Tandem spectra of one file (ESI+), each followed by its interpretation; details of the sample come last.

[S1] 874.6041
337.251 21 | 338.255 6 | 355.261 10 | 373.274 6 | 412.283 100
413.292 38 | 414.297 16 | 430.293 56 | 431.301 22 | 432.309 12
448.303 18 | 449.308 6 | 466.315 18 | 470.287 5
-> Ion formula C50H84NO11+; adduct and structure open. This ion alone may not settle the call. Retention time: 5.0 min.
Assigned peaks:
- 337.251 C24H33O+
- 355.261 C24H35O2+
- 373.274 C24H37O3+
- 412.283 C26H38NO3+
- 430.293 C26H40NO4+
- 431.301 C23H43O7+
- 432.309 C26H42NO4+
- 448.303 C26H42NO5+
- 466.315 C26H44NO6+
- 470.287 C28H40NO5+

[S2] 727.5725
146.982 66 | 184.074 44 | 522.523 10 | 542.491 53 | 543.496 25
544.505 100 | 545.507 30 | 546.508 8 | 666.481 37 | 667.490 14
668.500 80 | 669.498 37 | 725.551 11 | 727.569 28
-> C39H81N2NaO6P+; most likely C39H81N2O6P as [M+Na]+. No structure assigned. Class: Sphingolipids. Retention time: 7.5 min.
Assigned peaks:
- 146.982 C2H5NaO4P+
- 522.523 C34H68NO2+
- 668.500 C36H72NNaO6P+
- 727.569 C39H81N2NaO6P+ (precursor)

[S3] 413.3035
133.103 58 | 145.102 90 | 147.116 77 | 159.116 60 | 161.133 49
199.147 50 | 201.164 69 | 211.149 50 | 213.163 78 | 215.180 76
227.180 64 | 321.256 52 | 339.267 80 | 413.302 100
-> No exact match. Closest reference: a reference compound, CC(CC(O)C(=O)O)C1CCC2C3CCC4CC(O)CCC4(C)C3CCC12C ([M+H-2H2O]+ 357.2788), shifted by +56.0262 (+C3H4O). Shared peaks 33, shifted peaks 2. That gives C27H41O3+. The scaffold is a hypothesis. Retention time: 5.2 min.
Assigned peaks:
- 145.102 C11H13+
- 147.116 C11H15+
- 159.116 C12H15+
- 199.147 C15H19+
- 201.164 C15H21+
- 213.163 C16H21+
- 215.180 C16H23+
- 227.180 C17H23+
- 321.256 C24H33+
- 339.267 C24H35O+
- 413.302 C27H41O3+ (precursor)

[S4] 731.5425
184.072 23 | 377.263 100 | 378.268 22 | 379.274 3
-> Ion formula C42H76NaO8+; adduct and structure open. Retention time: 6.9 min.
Assigned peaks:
- 184.072 C9H12O4+•
- 377.263 C21H38NaO4+

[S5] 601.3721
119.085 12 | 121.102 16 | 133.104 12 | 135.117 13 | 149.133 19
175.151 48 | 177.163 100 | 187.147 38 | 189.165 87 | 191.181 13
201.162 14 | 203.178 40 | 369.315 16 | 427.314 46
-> Ion formula C35H53O8+; adduct and structure open. Retention time: 5.7 min.
Assigned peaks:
- 119.085 C9H11+
- 121.102 C9H13+
- 135.117 C10H15+
- 149.133 C11H17+
- 177.163 C13H21+
- 187.147 C14H19+
- 201.162 C15H21+
- 203.178 C15H23+
- 369.315 C26H41O+

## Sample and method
Source given for the study: animalia
Acquired on: maXis
Preparation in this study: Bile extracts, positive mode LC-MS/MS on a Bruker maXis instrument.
Material: bile
Method: positive mode LC-MS/MS, maXis
Dataset: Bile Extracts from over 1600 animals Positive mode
Keywords: Bile Acids, Animals, Bile Salts
